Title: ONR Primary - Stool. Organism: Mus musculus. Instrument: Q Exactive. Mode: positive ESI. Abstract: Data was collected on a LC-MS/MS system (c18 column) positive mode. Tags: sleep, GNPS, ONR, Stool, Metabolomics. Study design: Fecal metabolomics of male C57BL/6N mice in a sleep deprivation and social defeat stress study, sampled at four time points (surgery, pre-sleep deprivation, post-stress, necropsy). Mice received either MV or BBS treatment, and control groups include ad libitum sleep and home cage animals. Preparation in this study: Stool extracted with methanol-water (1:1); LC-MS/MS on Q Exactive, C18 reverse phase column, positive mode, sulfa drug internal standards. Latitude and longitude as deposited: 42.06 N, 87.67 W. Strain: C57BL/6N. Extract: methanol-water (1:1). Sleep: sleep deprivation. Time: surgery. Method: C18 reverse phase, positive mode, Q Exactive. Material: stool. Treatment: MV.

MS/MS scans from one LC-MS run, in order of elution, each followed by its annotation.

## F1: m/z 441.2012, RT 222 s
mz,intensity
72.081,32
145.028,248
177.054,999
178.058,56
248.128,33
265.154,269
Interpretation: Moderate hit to Diferuloyl putrescine, COc1cc(C=CC(=O)NCCCCNC(=O)C=Cc2ccc(O)c(OC)c2)ccc1O; C24H28N2O6 as [M+H]+. The formula is firmer than the structure. Class: Benzenoids / Phenols.

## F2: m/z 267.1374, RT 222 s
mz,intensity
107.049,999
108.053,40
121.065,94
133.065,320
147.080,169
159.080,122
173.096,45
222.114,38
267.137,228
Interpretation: Fragments: 147.080 C10H11O+, 133.065 C9H9O+, 107.049 C7H7O+. The ion is C18H19O2+. Estimated probability 1.00.

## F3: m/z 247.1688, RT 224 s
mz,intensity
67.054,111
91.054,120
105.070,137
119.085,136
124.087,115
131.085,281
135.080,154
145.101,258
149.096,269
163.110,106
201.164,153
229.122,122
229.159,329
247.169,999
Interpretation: Fragment formulas: 229.159 C16H21O+, 149.096 C10H13O+, 131.085 C10H11+. The ion is C16H23O2+. Estimated probability 1.00.
Structure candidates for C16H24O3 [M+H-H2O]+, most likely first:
dinor-OPDA, CCC=CCC1C(=O)C=CC1CCCCCC(=O)O (36%)
CCC=CCC1OC1=CC=CCCCCCC(=O)O (4%)
not listed (60%)

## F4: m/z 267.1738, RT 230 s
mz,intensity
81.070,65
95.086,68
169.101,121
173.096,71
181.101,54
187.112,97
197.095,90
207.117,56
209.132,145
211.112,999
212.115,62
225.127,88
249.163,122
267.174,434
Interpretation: Main product ions: 249.163 C19H21+, 211.112 C15H15O+, 209.132 C16H17+, 197.095 C14H13O+, 187.112 C13H15O+, 169.101 C13H13+. The ion is C19H23O+. Estimated probability 0.99.

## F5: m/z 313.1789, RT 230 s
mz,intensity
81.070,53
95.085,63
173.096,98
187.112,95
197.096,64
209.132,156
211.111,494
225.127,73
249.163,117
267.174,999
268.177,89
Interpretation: Fragment formulas: 267.174 C19H23O+, 249.163 C19H21+, 211.111 C15H15O+, 209.132 C16H17+. The ion is C20H25O3+. Estimated probability 1.00.

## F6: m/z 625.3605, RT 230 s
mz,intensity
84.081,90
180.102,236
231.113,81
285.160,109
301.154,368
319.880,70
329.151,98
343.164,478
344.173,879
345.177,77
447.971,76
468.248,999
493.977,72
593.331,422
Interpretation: Peaks explained: 593.331 C33H45N4O6+, 468.248 C26H34N3O5+, 343.164 C19H23N2O4+, 301.154 C17H21N2O3+, 285.160 C17H21N2O2+, 180.102 C10H14NO2+. Ion C34H49N4O7+, likely [M+H]+ of C34H48N4O7; structure open. Class: Tetrapyrroles and derivatives. Estimated probability 0.96.

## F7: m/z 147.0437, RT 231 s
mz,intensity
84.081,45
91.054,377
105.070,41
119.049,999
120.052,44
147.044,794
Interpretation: Fragment formulas: 119.049 C8H7O+, 91.054 C7H7+. The ion is C9H7O2+. Estimated probability 1.00.

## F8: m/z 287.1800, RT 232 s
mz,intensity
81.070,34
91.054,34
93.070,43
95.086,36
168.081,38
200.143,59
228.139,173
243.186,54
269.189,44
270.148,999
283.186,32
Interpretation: Unassigned.

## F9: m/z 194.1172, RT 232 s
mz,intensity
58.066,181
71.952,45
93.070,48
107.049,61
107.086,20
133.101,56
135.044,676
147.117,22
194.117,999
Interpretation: Fragments: 135.044 C8H7O2+, 58.066 C3H8N+. The ion is C11H16NO2+. Estimated probability 1.00.
Structure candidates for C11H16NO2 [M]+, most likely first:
(4-carboxyphenyl)methyl-trimethylazanium, C[N+](C)(C)Cc1ccc(C(=O)O)cc1 (30%)
not listed (70%)

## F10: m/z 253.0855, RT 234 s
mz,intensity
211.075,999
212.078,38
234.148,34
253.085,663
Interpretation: The ion is C16H13O3+. Estimated probability 0.99.

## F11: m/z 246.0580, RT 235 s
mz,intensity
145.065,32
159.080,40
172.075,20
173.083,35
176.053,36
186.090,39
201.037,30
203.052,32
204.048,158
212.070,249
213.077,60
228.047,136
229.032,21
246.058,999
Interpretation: Fragment formulas: 212.070 C13H10NO2+, 204.048 C11H10NOS+. The ion is C13H12NO2S+. Estimated probability 1.00.

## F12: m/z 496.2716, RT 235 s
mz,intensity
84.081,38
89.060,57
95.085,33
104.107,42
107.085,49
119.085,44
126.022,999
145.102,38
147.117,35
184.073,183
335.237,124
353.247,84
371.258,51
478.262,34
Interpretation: Main product ions: 335.237 C24H31O+, 126.022 C2H8NO3S+. The ion is C26H42NO6S+. Class: Steroids and steroid derivatives. Estimated probability 1.00.
